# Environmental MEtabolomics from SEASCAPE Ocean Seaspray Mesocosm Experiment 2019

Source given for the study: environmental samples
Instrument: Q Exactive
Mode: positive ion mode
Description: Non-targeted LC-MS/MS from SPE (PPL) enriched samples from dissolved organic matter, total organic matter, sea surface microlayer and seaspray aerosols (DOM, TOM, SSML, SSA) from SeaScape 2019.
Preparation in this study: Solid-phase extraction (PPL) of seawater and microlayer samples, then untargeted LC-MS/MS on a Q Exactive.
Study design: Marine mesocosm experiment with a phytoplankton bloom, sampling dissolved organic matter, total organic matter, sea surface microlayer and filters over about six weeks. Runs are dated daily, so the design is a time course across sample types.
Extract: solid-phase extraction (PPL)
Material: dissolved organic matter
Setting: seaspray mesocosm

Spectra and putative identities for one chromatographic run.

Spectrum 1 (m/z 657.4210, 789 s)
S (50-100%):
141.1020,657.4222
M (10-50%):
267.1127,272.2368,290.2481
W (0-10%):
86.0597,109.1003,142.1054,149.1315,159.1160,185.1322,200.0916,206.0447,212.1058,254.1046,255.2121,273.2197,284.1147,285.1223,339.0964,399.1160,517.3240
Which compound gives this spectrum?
Unassigned.

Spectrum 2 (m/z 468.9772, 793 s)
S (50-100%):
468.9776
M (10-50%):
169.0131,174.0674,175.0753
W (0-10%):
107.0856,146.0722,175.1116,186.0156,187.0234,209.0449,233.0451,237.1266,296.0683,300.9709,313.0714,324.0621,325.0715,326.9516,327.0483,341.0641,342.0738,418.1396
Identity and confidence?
Unassigned.

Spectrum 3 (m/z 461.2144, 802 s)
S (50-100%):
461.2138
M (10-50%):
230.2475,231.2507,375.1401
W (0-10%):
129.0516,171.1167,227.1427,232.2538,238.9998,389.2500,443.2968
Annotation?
No annotation.

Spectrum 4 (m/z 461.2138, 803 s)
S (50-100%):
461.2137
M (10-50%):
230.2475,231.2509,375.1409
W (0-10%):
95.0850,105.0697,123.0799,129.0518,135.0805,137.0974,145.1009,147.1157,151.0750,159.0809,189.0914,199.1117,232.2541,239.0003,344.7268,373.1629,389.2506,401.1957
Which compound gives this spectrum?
Not annotated.

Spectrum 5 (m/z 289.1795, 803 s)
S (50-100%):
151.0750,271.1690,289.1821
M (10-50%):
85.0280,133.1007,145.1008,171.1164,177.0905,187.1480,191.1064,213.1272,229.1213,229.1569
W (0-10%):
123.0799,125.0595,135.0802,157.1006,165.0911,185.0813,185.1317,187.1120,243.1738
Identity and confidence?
No annotation.

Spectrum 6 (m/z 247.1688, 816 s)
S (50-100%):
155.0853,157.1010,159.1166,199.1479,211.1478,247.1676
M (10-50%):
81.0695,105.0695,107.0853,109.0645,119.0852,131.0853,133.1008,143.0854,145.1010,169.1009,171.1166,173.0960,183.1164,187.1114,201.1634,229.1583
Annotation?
Composition C16H23O2+; not identified further.
Fragment ions: 247.1676 = C16H23O2+ precursor; 229.1583 = C16H21O+; 211.1478 = C16H19+; 201.1634 = C15H21+; 199.1479 = C15H19+; 187.1114 = C13H15O+; 183.1164 = C14H15+; 173.0960 = C12H13O+; 171.1166 = C13H15+; 169.1009 = C13H13+; 159.1166 = C12H15+; 157.1010 = C12H13+; 145.1010 = C11H13+; 143.0854 = C11H11+; 133.1008 = C10H13+; 131.0853 = C10H11+; 119.0852 = C9H11+; 109.0645 = C7H9O+; 107.0853 = C8H11+; 105.0695 = C8H9+; 81.0695 = C6H9+

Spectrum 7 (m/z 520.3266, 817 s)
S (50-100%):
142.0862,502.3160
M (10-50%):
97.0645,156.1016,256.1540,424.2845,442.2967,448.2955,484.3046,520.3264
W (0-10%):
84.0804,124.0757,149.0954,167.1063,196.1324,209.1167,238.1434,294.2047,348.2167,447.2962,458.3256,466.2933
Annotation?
Composition C29H46NO7+; not identified further.
Fragment ions: 520.3264 = C29H46NO7+ precursor; 502.3160 = C29H44NO6+; 484.3046 = C29H42NO5+; 466.2933 = C29H40NO4+; 458.3256 = C28H44NO4+; 424.2845 = C27H38NO3+; 348.2167 = C20H30NO4+; 256.1540 = C13H22NO4+; 238.1434 = C13H20NO3+; 209.1167 = C12H17O3+; 196.1324 = C11H18NO2+; 167.1063 = C10H15O2+; 156.1016 = C8H14NO2+; 149.0954 = C10H13O+; 142.0862 = C7H12NO2+; 124.0757 = C7H10NO+; 97.0645 = C6H9O+; 84.0804 = C5H10N+

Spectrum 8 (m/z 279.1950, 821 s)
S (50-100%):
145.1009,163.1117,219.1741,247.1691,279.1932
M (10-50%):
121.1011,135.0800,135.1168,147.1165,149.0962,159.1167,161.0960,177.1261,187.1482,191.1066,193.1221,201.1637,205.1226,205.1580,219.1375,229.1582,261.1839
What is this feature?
Composition C17H27O3+; not identified further.
Fragment ions: 279.1932 = C17H27O3+ precursor; 261.1839 = C17H25O2+; 247.1691 = C16H23O2+; 229.1582 = C16H21O+; 219.1741 = C15H23O+; 219.1375 = C14H19O2+; 205.1580 = C14H21O+; 205.1226 = C13H17O2+; 201.1637 = C15H21+; 193.1221 = C12H17O2+; 191.1066 = C12H15O2+; 187.1482 = C14H19+; 177.1261 = C12H17O+; 163.1117 = C11H15O+; 161.0960 = C11H13O+; 159.1167 = C12H15+; 149.0962 = C10H13O+; 147.1165 = C11H15+; 145.1009 = C11H13+; 135.1168 = C10H15+; 135.0800 = C9H11O+; 121.1011 = C9H13+

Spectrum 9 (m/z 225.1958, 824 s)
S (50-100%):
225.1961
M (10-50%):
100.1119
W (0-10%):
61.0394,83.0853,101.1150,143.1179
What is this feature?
Dicyclohexylurea, O=C(NC1CCCCC1)NC1CCCCC1; C13H24N2O, [M+H]+. No standard was run.
Possible structures for C13H24N2O [M+H]+ (probability): Dicyclohexylurea, O=C(NC1CCCCC1)NC1CCCCC1 (98%); other (2%)
Fragment ions: 225.1961 = C13H25N2O+ precursor; 143.1179 = C7H15N2O+ (*NC(=O)NC1CCCCC1); 100.1119 = C6H14N+ (*NC1CCCCC1); 83.0853 = C6H11+ (*C1CCCCC1)

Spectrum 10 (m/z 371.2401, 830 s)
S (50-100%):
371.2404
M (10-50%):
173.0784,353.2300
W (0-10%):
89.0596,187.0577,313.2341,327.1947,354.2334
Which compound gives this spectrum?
C18H36NaO6+; most likely C18H36O6 as [M+Na]+. No structure assigned.
Fragment ions: 371.2404 = C18H36NaO6+ precursor; 353.2300 = C18H34NaO5+; 187.0577 = C6H12NaO5+; 173.0784 = C6H14NaO4+; 89.0596 = C4H9O2+

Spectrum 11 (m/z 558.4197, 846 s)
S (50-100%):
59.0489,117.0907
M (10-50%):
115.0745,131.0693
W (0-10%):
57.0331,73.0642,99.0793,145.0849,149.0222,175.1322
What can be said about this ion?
PPG (9), CC(O)COC(C)COC(C)COC(C)COC(C)COC(C)COC(C)COC(C)COC(C)CO; C27H56O10, [M+NH4]+. No standard was run. Likely class: Organooxygen compounds.
Possible structures for C27H56O10 [M+NH4]+ (probability): PPG (9), CC(O)COC(C)COC(C)COC(C)COC(C)COC(C)COC(C)COC(C)COC(C)CO (96%); other (4%)
Fragment ions: 175.1322 = C9H19O3+; 131.0693 = C6H11O3+; 117.0907 = C6H13O2+; 115.0745 = C6H11O2+; 99.0793 = C6H11O+; 73.0642 = C4H9O+; 59.0489 = C3H7O+; 57.0331 = C3H5O+

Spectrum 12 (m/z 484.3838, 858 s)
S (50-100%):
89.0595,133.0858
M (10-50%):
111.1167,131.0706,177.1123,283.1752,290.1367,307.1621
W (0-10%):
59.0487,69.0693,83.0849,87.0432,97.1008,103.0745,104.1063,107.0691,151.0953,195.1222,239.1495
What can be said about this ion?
C24H54NO8+; most likely C24H50O8 as [M+NH4]+. No structure assigned.
Possible structures for C24H50O8 [M+NH4]+ (probability): OCCCCCCCCCCCCOCCOCCOCCOCCOCCOCCO (26%); CCCCCCCCCCC(O)COCCOCCOCCOCCOCCOCCO (6%); other (68%)
Fragment ions: 283.1752 = C12H27O7+; 239.1495 = C10H23O6+; 195.1222 = C8H19O5+; 177.1123 = C8H17O4+; 151.0953 = C6H15O4+; 133.0858 = C6H13O3+; 131.0706 = C6H11O3+; 111.1167 = C8H15+; 107.0691 = C4H11O3+; 97.1008 = C7H13+; 89.0595 = C4H9O2+; 87.0432 = C4H7O2+; 83.0849 = C6H11+; 69.0693 = C5H9+; 59.0487 = C3H7O+

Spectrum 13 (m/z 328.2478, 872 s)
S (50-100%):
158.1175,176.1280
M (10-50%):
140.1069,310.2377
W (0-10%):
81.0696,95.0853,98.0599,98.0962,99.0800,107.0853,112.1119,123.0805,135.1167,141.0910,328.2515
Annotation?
C18H33NO4, [M+H]+, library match (level 2). SMILES CC(C)CC1NC(=O)CCCCCCCC(C)OC(=O)CC1O.
Fragment ions: 328.2515 = C18H34NO4+ precursor; 310.2377 = C18H32NO3+; 176.1280 = C8H18NO3+; 158.1175 = C8H16NO2+; 140.1069 = C8H14NO+; 135.1167 = C10H15+; 123.0805 = C8H11O+; 112.1119 = C7H14N+; 107.0853 = C8H11+

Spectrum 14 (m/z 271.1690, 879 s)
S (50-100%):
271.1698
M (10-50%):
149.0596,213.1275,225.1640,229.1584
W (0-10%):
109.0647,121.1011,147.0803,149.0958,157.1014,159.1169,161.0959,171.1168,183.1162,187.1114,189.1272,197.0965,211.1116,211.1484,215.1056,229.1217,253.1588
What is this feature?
Composition C18H23O2+; not identified further.
Fragment ions: 271.1698 = C18H23O2+ precursor; 253.1588 = C18H21O+; 229.1584 = C16H21O+; 229.1217 = C15H17O2+; 225.1640 = C17H21+; 215.1056 = C14H15O2+; 213.1275 = C15H17O+; 211.1484 = C16H19+; 211.1116 = C15H15O+; 197.0965 = C14H13O+; 189.1272 = C13H17O+; 187.1114 = C13H15O+; 183.1162 = C14H15+; 171.1168 = C13H15+; 161.0959 = C11H13O+; 159.1169 = C12H15+; 157.1014 = C12H13+; 149.0958 = C10H13O+; 149.0596 = C9H9O2+; 147.0803 = C10H11O+; 121.1011 = C9H13+; 109.0647 = C7H9O+

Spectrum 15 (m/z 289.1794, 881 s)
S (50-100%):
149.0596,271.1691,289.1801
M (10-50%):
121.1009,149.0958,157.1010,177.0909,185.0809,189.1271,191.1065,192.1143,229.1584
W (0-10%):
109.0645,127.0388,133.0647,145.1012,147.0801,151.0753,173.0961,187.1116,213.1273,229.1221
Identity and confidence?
Composition C18H25O3+; not identified further.
Fragment ions: 289.1801 = C18H25O3+ precursor; 271.1691 = C18H23O2+; 229.1584 = C16H21O+; 229.1221 = C15H17O2+; 213.1273 = C15H17O+; 192.1143 = C12H16O2+•; 191.1065 = C12H15O2+; 189.1271 = C13H17O+; 187.1116 = C13H15O+; 177.0909 = C11H13O2+; 173.0961 = C12H13O+; 157.1010 = C12H13+; 151.0753 = C9H11O2+; 149.0958 = C10H13O+; 149.0596 = C9H9O2+; 147.0801 = C10H11O+; 145.1012 = C11H13+; 133.0647 = C9H9O+; 127.0388 = C6H7O3+; 121.1009 = C9H13+; 109.0645 = C7H9O+

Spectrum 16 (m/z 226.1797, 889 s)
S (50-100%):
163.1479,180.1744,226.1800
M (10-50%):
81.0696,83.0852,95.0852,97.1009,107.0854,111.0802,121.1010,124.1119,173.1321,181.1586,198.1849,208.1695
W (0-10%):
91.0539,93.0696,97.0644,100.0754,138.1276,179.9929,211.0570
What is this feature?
Level 3: related to the [M+H-H2O]+ ion of Brassylic acid, O=C(O)CCCCCCCCCCCC(=O)O, with +HN -O (-0.9840 Da). That gives C13H24NO2+. Treat the relationship as a lead only.
Fragment ions: 226.1800 = C13H24NO2+ precursor; 208.1695 = C13H22NO+; 181.1586 = C12H21O+; 180.1744 = C12H22N+; 173.1321 = C13H17+; 163.1479 = C12H19+; 138.1276 = C9H16N+; 124.1119 = C8H14N+; 121.1010 = C9H13+; 111.0802 = C7H11O+; 107.0854 = C8H11+; 100.0754 = C5H10NO+; 97.1009 = C7H13+; 97.0644 = C6H9O+; 95.0852 = C7H11+; 93.0696 = C7H9+; 91.0539 = C7H7+; 83.0852 = C6H11+; 81.0696 = C6H9+

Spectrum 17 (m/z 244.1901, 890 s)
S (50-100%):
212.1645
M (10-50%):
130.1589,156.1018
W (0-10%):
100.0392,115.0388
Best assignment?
C13H26NO3+; most likely C13H25NO3 as [M+H]+. No structure assigned.
Possible structures for C13H25NO3 [M+H]+ (probability): methyl 4-[bis(2-methylpropyl)amino]-4-oxobutanoate, COC(=O)CCC(=O)N(CC(C)C)CC(C)C (24%); CCCCN(CCCC)C(=O)CCC(=O)OC (in silico) (15%); other (61%)
Fragment ions: 212.1645 = C12H22NO2+; 156.1018 = C8H14NO2+; 130.1589 = C8H20N+; 115.0388 = C5H7O3+; 100.0392 = C4H6NO2+

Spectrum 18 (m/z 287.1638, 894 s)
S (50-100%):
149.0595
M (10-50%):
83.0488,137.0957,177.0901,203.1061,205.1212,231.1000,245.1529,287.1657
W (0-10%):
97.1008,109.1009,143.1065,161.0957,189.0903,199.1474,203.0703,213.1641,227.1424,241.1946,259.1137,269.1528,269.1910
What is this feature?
Composition C18H23O3+; not identified further.
Fragment ions: 287.1657 = C18H23O3+ precursor; 269.1528 = C18H21O2+; 245.1529 = C16H21O2+; 227.1424 = C16H19O+; 213.1641 = C16H21+; 205.1212 = C13H17O2+; 203.1061 = C13H15O2+; 203.0703 = C12H11O3+; 199.1474 = C15H19+; 189.0903 = C12H13O2+; 177.0901 = C11H13O2+; 161.0957 = C11H13O+; 149.0595 = C9H9O2+; 143.1065 = C8H15O2+; 137.0957 = C9H13O+; 109.1009 = C8H13+; 97.1008 = C7H13+; 83.0488 = C5H7O+

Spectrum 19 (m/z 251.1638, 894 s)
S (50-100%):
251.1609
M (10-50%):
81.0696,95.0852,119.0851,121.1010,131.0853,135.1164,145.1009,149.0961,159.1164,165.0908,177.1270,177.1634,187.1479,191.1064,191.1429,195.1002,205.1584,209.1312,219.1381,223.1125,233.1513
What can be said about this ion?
Composition C15H23O3+; not identified further.
Fragment ions: 251.1609 = C15H23O3+ precursor; 219.1381 = C14H19O2+; 205.1584 = C14H21O+; 191.1429 = C13H19O+; 191.1064 = C12H15O2+; 187.1479 = C14H19+; 177.1634 = C13H21+; 177.1270 = C12H17O+; 165.0908 = C10H13O2+; 159.1164 = C12H15+; 149.0961 = C10H13O+; 145.1009 = C11H13+; 135.1164 = C10H15+; 131.0853 = C10H11+; 121.1010 = C9H13+; 119.0851 = C9H11+; 95.0852 = C7H11+; 81.0696 = C6H9+

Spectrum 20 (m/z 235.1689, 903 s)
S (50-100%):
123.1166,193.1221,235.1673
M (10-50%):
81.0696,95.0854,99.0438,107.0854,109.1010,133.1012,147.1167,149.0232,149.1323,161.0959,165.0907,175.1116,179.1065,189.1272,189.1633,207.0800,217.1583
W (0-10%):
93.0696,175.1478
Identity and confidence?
Composition C15H23O2+; not identified further.
Fragment ions: 235.1673 = C15H23O2+ precursor; 217.1583 = C15H21O+; 193.1221 = C12H17O2+; 189.1633 = C14H21+; 189.1272 = C13H17O+; 179.1065 = C11H15O2+; 175.1478 = C13H19+; 175.1116 = C12H15O+; 165.0907 = C10H13O2+; 161.0959 = C11H13O+; 149.1323 = C11H17+; 147.1167 = C11H15+; 133.1012 = C10H13+; 123.1166 = C9H15+; 109.1010 = C8H13+; 107.0854 = C8H11+; 99.0438 = C5H7O2+; 95.0854 = C7H11+; 93.0696 = C7H9+; 81.0696 = C6H9+

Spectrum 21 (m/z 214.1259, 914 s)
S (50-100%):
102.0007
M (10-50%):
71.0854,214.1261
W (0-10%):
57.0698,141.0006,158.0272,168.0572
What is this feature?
Octhilinone, CCCCCCCCn1sccc1=O; C11H19NOS, [M+H]+. No standard was run.
Possible structures for C11H19NOS [M+H]+ (probability): Octhilinone, CCCCCCCCn1sccc1=O (91%); other (9%)
Fragment ions: 214.1261 = C11H20NOS+ precursor; 102.0007 = C3H4NOS+; 71.0854 = C5H11+ (*CCCCC); 57.0698 = C4H9+ (*CCCC)

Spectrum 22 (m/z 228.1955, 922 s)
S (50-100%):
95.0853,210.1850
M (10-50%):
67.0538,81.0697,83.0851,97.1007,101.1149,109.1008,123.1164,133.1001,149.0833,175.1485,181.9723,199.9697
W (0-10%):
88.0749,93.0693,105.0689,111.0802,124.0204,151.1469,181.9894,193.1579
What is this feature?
C13H26NO2+; most likely C13H25NO2 as [M+H]+. No structure assigned.
Possible structures for C13H25NO2 [M+H]+ (probability): 13-aminotridec-8-enoic acid, NCCCCC=CCCCCCCC(=O)O (32%); other (68%)
Fragment ions: 210.1850 = C13H24NO+; 193.1579 = C13H21O+; 175.1485 = C13H19+; 151.1469 = C11H19+; 133.1001 = C10H13+; 123.1164 = C9H15+; 111.0802 = C7H11O+; 109.1008 = C8H13+; 105.0689 = C8H9+; 97.1007 = C7H13+; 95.0853 = C7H11+; 93.0693 = C7H9+; 88.0749 = C4H10NO+; 83.0851 = C6H11+; 81.0697 = C6H9+; 67.0538 = C5H7+

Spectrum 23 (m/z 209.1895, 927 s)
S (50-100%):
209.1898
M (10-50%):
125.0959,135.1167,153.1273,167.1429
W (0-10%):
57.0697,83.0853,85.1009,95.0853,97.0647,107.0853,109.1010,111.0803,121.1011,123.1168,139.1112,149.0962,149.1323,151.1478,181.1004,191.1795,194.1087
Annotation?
Composition C14H25O+; not identified further.
Fragment ions: 209.1898 = C14H25O+ precursor; 191.1795 = C14H23+; 167.1429 = C11H19O+; 153.1273 = C10H17O+; 151.1478 = C11H19+; 149.1323 = C11H17+; 139.1112 = C9H15O+; 135.1167 = C10H15+; 125.0959 = C8H13O+; 123.1168 = C9H15+; 121.1011 = C9H13+; 111.0803 = C7H11O+; 109.1010 = C8H13+; 107.0853 = C8H11+; 97.0647 = C6H9O+; 95.0853 = C7H11+; 85.1009 = C6H13+; 83.0853 = C6H11+; 57.0697 = C4H9+

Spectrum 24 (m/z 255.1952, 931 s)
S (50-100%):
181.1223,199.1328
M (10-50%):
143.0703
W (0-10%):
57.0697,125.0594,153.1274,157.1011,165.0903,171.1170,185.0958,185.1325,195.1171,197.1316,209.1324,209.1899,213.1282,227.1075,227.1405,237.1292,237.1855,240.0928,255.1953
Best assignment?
Composition C15H27O3+; not identified further.
Fragment ions: 255.1953 = C15H27O3+ precursor; 209.1899 = C14H25O+; 199.1328 = C11H19O3+; 185.1325 = C14H17+; 181.1223 = C11H17O2+; 171.1170 = C13H15+; 153.1274 = C10H17O+; 143.0703 = C7H11O3+; 125.0594 = C7H9O2+

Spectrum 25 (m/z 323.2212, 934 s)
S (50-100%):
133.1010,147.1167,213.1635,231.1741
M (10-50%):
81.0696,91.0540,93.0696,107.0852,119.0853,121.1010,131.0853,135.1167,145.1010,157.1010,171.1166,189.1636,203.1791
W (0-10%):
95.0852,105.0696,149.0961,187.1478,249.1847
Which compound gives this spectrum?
Composition C19H31O4+; not identified further.
Fragment ions: 249.1847 = C16H25O2+; 231.1741 = C16H23O+; 213.1635 = C16H21+; 203.1791 = C15H23+; 189.1636 = C14H21+; 187.1478 = C14H19+; 171.1166 = C13H15+; 157.1010 = C12H13+; 149.0961 = C10H13O+; 147.1167 = C11H15+; 145.1010 = C11H13+; 135.1167 = C10H15+; 133.1010 = C10H13+; 131.0853 = C10H11+; 121.1010 = C9H13+; 119.0853 = C9H11+; 107.0852 = C8H11+; 105.0696 = C8H9+; 95.0852 = C7H11+; 93.0696 = C7H9+; 91.0540 = C7H7+; 81.0696 = C6H9+
